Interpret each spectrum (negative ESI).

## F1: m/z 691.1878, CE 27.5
85.0295: 7 C4H5O2-; 93.0346: 5 C6H5O-; 111.0450: 4 C6H7O2-; 119.0502: 58 C8H7O-; 135.0453: 2; 155.0354: 3; 163.0400: 99 C9H7O3-; 164.0434: 5; 173.0455: 9 C7H9O5-; 191.0560: 100 C7H11O6-; 192.0598: 4; 337.0926: 64 C16H17O8-; 338.0966: 6; 353.0876: 7 C16H17O9-
Identity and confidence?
Likely formula C32H36O17 ([M-H]-, ion C32H35O17-). Class: Organooxygen compounds. Estimated probability 0.83.

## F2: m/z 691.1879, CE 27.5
85.0295: 6 C4H5O2-; 93.0346: 5 C6H5O-; 119.0503: 32 C8H7O-; 127.0399: 2; 135.0453: 2; 163.0401: 55 C9H7O3-; 164.0439: 2; 173.0455: 7 C7H9O5-; 179.0351: 2; 191.0562: 100 C7H11O6-; 192.0600: 3; 337.0927: 26 C16H17O8-; 338.0963: 2; 353.0875: 15 C16H17O9-
Which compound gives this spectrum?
Likely formula C32H36O17 ([M-H]-, ion C32H35O17-). Class: Organooxygen compounds. Estimated probability 0.83.

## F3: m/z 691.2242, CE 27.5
57.0345: 36 C3H5O-; 59.0138: 11 C2H3O2-; 81.0346: 2; 84.0217: 7; 99.0452: 38 C5H7O2-; 101.0244: 8 C4H5O3-; 108.0218: 9; 109.0297: 2; 121.0296: 8 C7H5O2-; 125.0245: 28 C6H5O3-; 136.0166: 6; 137.0247: 4 C7H5O3-; 161.0609: 2; 162.0688: 2; 163.0399: 2; 165.0193: 3; 175.0399: 4 C10H7O3-; 189.0559: 2; 190.0635: 5; 191.0714: 3; 204.0431: 2; 219.0664: 5 C12H11O4-; 235.0969: 2; 327.1236: 2; 355.1187: 3; 356.1263: 6; 385.1291: 100 C21H21O7-; 386.1324: 11
What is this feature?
Best ion formula, uncertain: C33H39O16-. Estimated probability 0.82.

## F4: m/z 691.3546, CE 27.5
59.0138: 15 C2H3O2-; 71.0138: 13 C3H3O2-; 85.0295: 3; 87.0088: 2; 89.0244: 12 C3H5O3-; 101.0244: 10 C4H5O3-; 113.0244: 5 C5H5O3-; 119.0350: 3; 125.0245: 4; 161.0455: 2; 179.0560: 3; 195.1389: 7 C12H19O2-; 223.1339: 5 C13H19O3-; 235.0823: 3; 275.2018: 4 C18H27O2-; 293.2121: 100 C18H29O3-; 294.2152: 10; 397.1348: 24 C15H25O12-; 398.1376: 2; 415.1455: 26 C15H27O13-; 416.1482: 2
Identity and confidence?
Best ion formula, uncertain: C33H55O15-. Estimated probability 0.80.

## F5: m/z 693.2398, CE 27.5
57.0345: 49 C3H5O-; 59.0138: 3; 99.0451: 26 C5H7O2-; 101.0244: 13 C4H5O3-; 125.0244: 14 C6H5O3-; 136.0166: 28 C7H4O3-•; 137.0247: 4; 145.0870: 3; 151.0037: 5; 151.0400: 36 C8H7O3-; 166.0271: 19 C8H6O4-•; 181.0505: 24 C9H9O4-; 357.0969: 7; 372.1203: 5; 387.1447: 100 C21H23O7-; 388.1482: 12
Identity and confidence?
Likely formula C33H42O16 ([M-H]-, ion C33H41O16-). Class: Lignan glycosides. Estimated probability 0.99.

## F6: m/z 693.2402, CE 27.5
57.0345: 72 C3H5O-; 59.0138: 3; 61.9882: 4; 99.0452: 43 C5H7O2-; 101.0244: 15 C4H5O3-; 111.0087: 2; 125.0245: 18 C6H5O3-; 136.0166: 35 C7H4O3-•; 137.0249: 4 C7H5O3-; 151.0044: 3; 151.0401: 44 C8H7O3-; 166.0271: 14 C8H6O4-•; 181.0506: 18 C9H9O4-; 357.0978: 10 C19H17O7-; 372.1212: 10 C20H20O7-•; 387.1448: 100 C21H23O7-; 388.1484: 11; 487.1398: 2
What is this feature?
Likely formula C33H42O16 ([M-H]-, ion C33H41O16-). Class: Lignan glycosides. Estimated probability 0.99.

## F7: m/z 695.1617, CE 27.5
59.0137: 4 C2H3O2-; 67.0189: 8 C4H3O-; 85.0295: 6 C4H5O2-; 87.0088: 6 C3H3O3-; 93.0346: 46 C6H5O-; 105.0347: 12 C7H5O-; 109.0296: 11 C6H5O2-; 111.0453: 8 C6H7O2-; 123.0453: 5 C7H7O2-; 133.0296: 81 C8H5O2-; 134.0382: 7; 135.0453: 58 C8H7O2-; 137.0244: 9 C7H5O3-; 150.0322: 7; 151.0403: 6 C8H7O3-; 173.0455: 100 C7H9O5-; 177.0193: 38 C9H5O4-; 178.0272: 9; 179.0350: 15 C9H7O4-; 191.0562: 44 C7H11O6-; 215.0562: 34 C9H11O6-; 270.0168: 4; 307.0825: 9 C15H15O7-; 308.0900: 9; 313.0352: 5 C16H9O7-; 328.0602: 4; 351.0721: 66 C16H15O9-; 352.0785: 14
Which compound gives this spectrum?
Likely formula C34H32O16 ([M-H]-, ion C34H31O16-). Estimated probability 0.98.

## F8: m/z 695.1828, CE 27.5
59.0138: 3 C2H3O2-; 61.9883: 6; 71.0138: 3 C3H3O2-; 83.0138: 6 C4H3O2-; 85.0294: 3 C4H5O2-; 93.0345: 4 C6H5O-; 123.0452: 3 C7H7O2-; 125.0244: 4 C6H5O3-; 137.0244: 4 C7H5O3-; 167.0349: 11 C8H7O4-; 173.0455: 7 C7H9O5-; 179.0350: 4 C9H7O4-; 193.0504: 3 C10H9O4-; 209.0453: 6 C10H9O5-; 217.0510: 3 C12H9O4-; 239.0550: 3; 245.0451: 5; 259.0603: 4; 261.0765: 5; 287.0562: 6 C15H11O6-; 291.0883: 3 C15H15O6-; 317.0653: 3; 455.0984: 12 C23H19O10-; 485.1088: 17 C24H21O11-; 486.1135: 3; 515.1179: 5; 575.1395: 11; 695.1820: 100 C31H35O18- precursor
Which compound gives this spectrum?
Composition C31H35O18-; not identified further. Estimated probability 0.90.

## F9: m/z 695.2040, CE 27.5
85.0295: 7 C4H5O2-; 93.0345: 3; 135.0453: 4 C8H7O2-; 173.0455: 4 C7H9O5-; 179.0349: 4; 191.0561: 100 C7H11O6-; 192.0597: 4; 353.0875: 22 C16H17O9-
What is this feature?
Formula C28H40O20 ([M-H]-), rings plus double bonds: 9. No structure assigned.

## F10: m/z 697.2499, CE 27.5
59.0139: 3; 61.9883: 3; 121.0295: 5 C7H5O2-; 136.0165: 8; 137.0246: 5 C7H5O3-; 151.0401: 12 C8H7O3-; 160.0164: 5; 163.0400: 3; 175.0400: 7 C10H7O3-; 195.0667: 4; 269.0457: 5 C15H9O5-; 281.0451: 5; 284.0685: 5; 296.0686: 8; 297.0765: 4; 299.0922: 8 C17H15O5-; 311.0939: 3; 337.0931: 3; 445.1716: 3; 475.1371: 4; 487.1367: 13; 490.1631: 9; 502.1628: 13; 505.1867: 77 C29H29O8-; 506.1900: 14; 517.1863: 100 C30H29O8-; 518.1898: 17; 697.2414: 5
Annotation?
Likely formula C36H42O14 ([M-H]-, ion C36H41O14-). Estimated probability 0.97.
Possible structures for C36H42O14 [M-H]- (probability): COc1cc(C2Oc3c(OC)cc(C4OCC5C(c6ccc(OC7OC(CO)C(O)C(O)C7O)c(OC)c6)OCC45)cc3C2CO)ccc1O (in silico) (11%); COc1cc(C2Oc3c(OC)cc(C4OCC5C(c6ccc(O)c(OC)c6)OCC45)cc3C2COC2OC(CO)C(O)C(O)C2O)ccc1O (in silico) (3%); other (86%)

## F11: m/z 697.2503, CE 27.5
61.9883: 3; 108.0217: 3; 121.0292: 3; 136.0165: 19 C7H4O3-•; 137.0247: 3; 145.0294: 4; 151.0401: 21 C8H7O3-; 189.0560: 3; 190.0630: 3; 269.0455: 6 C15H9O5-; 281.0453: 8 C16H9O5-; 284.0691: 5; 296.0691: 9; 299.0926: 7 C17H15O5-; 311.0931: 6 C18H15O5-; 339.1240: 3; 442.1426: 3; 457.1755: 3; 472.1558: 3; 475.1832: 8 C21H31O12-; 487.1411: 5 C28H23O8-; 490.1638: 4; 502.1632: 6; 505.1868: 59 C29H29O8-; 506.1904: 9; 517.1865: 100 C30H29O8-; 518.1906: 17; 535.1981: 8 C30H31O9-
Which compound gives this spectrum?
Likely formula C36H42O14 ([M-H]-, ion C36H41O14-). Estimated probability 0.99.
Possible structures for C36H42O14 [M-H]- (probability): COc1cc(C2Oc3c(OC)cc(C4OCC5C(c6ccc(OC7OC(CO)C(O)C(O)C7O)c(OC)c6)OCC45)cc3C2CO)ccc1O (in silico) (11%); COc1cc(C2Oc3c(OC)cc(C4OCC5C(c6ccc(O)c(OC)c6)OCC45)cc3C2COC2OC(CO)C(O)C(O)C2O)ccc1O (in silico) (3%); other (86%)

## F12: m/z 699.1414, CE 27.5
88.9879: 8 C2HO4-; 151.0037: 10; 178.9986: 5; 243.0293: 5; 255.0296: 16; 271.0246: 36; 272.0289: 3; 300.0274: 73 C15H8O7-•; 301.0344: 28; 302.0386: 3; 609.1458: 100 C27H29O16- (C2H2O4 lost); 610.1488: 17
Best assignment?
Likely formula C28H30O18 ([M+HCOO]-, ion C29H31O20-). Estimated probability 0.92.

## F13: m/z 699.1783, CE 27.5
71.0139: 2; 89.0245: 13 C3H5O3-; 124.0167: 28 C6H4O3-•; 131.0350: 3; 135.0454: 16 C8H7O2-; 139.0402: 100 C7H7O3-; 140.0435: 4; 149.0456: 54 C5H9O5-; 179.0351: 10 C9H7O4-; 311.0776: 14 C14H15O8-; 343.1035: 12 C15H19O9-
Best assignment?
Best ion formula, uncertain: C30H35O19-. Estimated probability 0.83.

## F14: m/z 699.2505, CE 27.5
59.0138: 7 C2H3O2-; 71.0139: 5 C3H3O2-; 73.0295: 3; 87.0088: 2; 89.0245: 24 C3H5O3-; 131.0351: 6 C5H7O4-; 134.0375: 2; 135.0453: 27 C8H7O2-; 149.0456: 100 C5H9O5-; 150.0491: 3; 161.0244: 4; 163.1130: 4; 179.0350: 19 C9H7O4-; 311.0773: 30 C14H15O8-; 312.0801: 3; 387.1662: 17 C18H27O9-; 477.1042: 5 C22H21O12-
What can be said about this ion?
Composition C32H43O17-; not identified further. Estimated probability 0.91.

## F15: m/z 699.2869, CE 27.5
58.0059: 4; 59.0138: 100 C2H3O2-; 61.9883: 12; 71.0138: 65 C3H3O2-; 72.9930: 5 C2HO3-; 73.0295: 18 C3H5O2-; 83.0139: 8 C4H3O2-; 85.0295: 19 C4H5O2-; 89.0245: 58 C3H5O3-; 93.0345: 5 C6H5O-; 95.0139: 6 C5H3O2-; 101.0245: 43 C4H5O3-; 113.0245: 38 C5H5O3-; 119.0352: 25 C4H7O4-; 119.0501: 22 C8H7O-; 125.0246: 5 C6H5O3-; 131.0353: 5 C5H7O4-; 143.0349: 6 C6H7O4-; 149.0455: 8 C5H9O5-; 161.0453: 16 C6H9O5-; 179.0560: 15 C6H11O6-; 191.0560: 7 C7H11O6-; 281.1029: 18 C14H17O6-; 299.1139: 20 C14H19O7-; 507.1925: 5; 519.1938: 9 C19H35O16-; 595.2762: 12 C30H43O12-; 613.2864: 17 C30H45O13- (C3H2O3 lost)
What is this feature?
Composition C33H47O16-; not identified further. Estimated probability 0.90.

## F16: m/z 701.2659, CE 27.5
59.0138: 100 C2H3O2-; 71.0138: 9 C3H3O2-; 73.0294: 3; 85.0295: 6 C4H5O2-; 101.0244: 8 C4H5O3-; 113.0245: 4; 161.0455: 4 C6H9O5-; 183.1027: 3; 269.1030: 11 C13H17O6-; 311.1134: 8 C15H19O7-
Identity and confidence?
Composition C32H45O17-; not identified further. Estimated probability 0.94.

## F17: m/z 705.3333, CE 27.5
59.0138: 12 C2H3O2-; 61.9882: 2; 71.0138: 7 C3H3O2-; 71.0501: 4 C4H7O-; 85.0296: 2 C4H5O2-; 87.0087: 4 C3H3O3-; 89.0244: 4 C3H5O3-; 97.0295: 4 C5H5O2-; 97.0659: 2 C6H9O-; 99.0088: 19 C4H3O3-; 101.0242: 5 C4H5O3-; 125.0973: 6 C8H13O-; 151.0397: 2 C8H7O3-; 163.1127: 8 C11H15O-; 171.1024: 3 C9H15O3-; 181.1233: 15 C11H17O2-; 191.0559: 3 C7H11O6-; 197.1182: 12 C11H17O3-; 199.1341: 11 C11H19O3-; 201.1131: 6 C10H17O4-; 207.1025: 28 C12H15O3-; 209.1180: 9 C12H17O3-; 225.1130: 43 C12H17O4-; 226.1167: 3; 243.1235: 26 C12H19O5-; 479.2132: 7 C21H35O12-; 687.3238: 10 C33H51O15- (H2O lost); 705.3336: 100 C33H53O16- precursor
What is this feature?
Likely formula C33H54O16 ([M-H]-, ion C33H53O16-). Estimated probability 0.98.

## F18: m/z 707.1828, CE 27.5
85.0295: 6 C4H5O2-; 93.0346: 4 C6H5O-; 134.0376: 4; 135.0452: 52 C8H7O2-; 136.0486: 2; 161.0242: 4 C9H5O3-; 173.0451: 4; 179.0349: 46 C9H7O4-; 180.0385: 3; 191.0560: 100 C7H11O6-; 192.0596: 4; 353.0874: 72; 354.0909: 7
Identity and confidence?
Composition C32H35O18-; not identified further. Class: Organooxygen compounds. Estimated probability 0.99.

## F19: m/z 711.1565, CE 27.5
59.0138: 12 C2H3O2-; 61.9883: 16; 85.0296: 16 C4H5O2-; 93.0346: 28 C6H5O-; 105.0347: 17 C7H5O-; 109.0297: 10 C6H5O2-; 123.0453: 7 C7H7O2-; 133.0296: 100 C8H5O2-; 134.0383: 9; 135.0453: 49 C8H7O2-; 137.0246: 11 C7H5O3-; 151.0401: 7 C8H7O3-; 173.0455: 68 C7H9O5-; 177.0193: 58 C9H5O4-; 178.0264: 10; 179.0352: 15 C9H7O4-; 191.0562: 46 C7H11O6-; 215.0561: 30 C9H11O6-; 285.0045: 13; 300.0277: 16 C15H8O7-•; 307.0811: 7; 308.0891: 8; 328.0236: 7; 343.0457: 25 C17H11O8-; 351.0721: 83 C16H15O9-; 352.0769: 11; 353.0860: 7; 358.0695: 25 C18H14O8-•
Identity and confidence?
Composition C34H31O17-; not identified further. Estimated probability 0.98.

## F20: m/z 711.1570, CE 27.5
59.0138: 12 C2H3O2-; 61.9884: 11; 67.0189: 7 C4H3O-; 71.0138: 8 C3H3O2-; 85.0296: 12 C4H5O2-; 87.0091: 7 C3H3O3-; 93.0346: 47 C6H5O-; 96.9601: 24; 105.0345: 11 C7H5O-; 109.0296: 11 C6H5O2-; 111.0452: 10 C6H7O2-; 123.0453: 6 C7H7O2-; 133.0296: 68 C8H5O2-; 134.0383: 7; 135.0453: 72 C8H7O2-; 137.0243: 9 C7H5O3-; 150.0323: 8; 151.0401: 9 C8H7O3-; 161.0250: 6 C9H5O3-; 173.0456: 100 C7H9O5-; 177.0194: 27 C9H5O4-; 179.0349: 18 C9H7O4-; 191.0562: 50 C7H11O6-; 215.0562: 31 C9H11O6-; 307.0830: 8 C15H15O7-; 308.0899: 9; 351.0721: 68 C16H15O9-; 352.0779: 15
Annotation?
Composition C34H31O17-; not identified further. Estimated probability 0.98.

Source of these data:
Organism listed for the study: Zanthoxylum armatum
Instrument: Q Exactive
Project: Reference metabolome of Zanthoxylum armatum, several tissues, redundant spectra removed
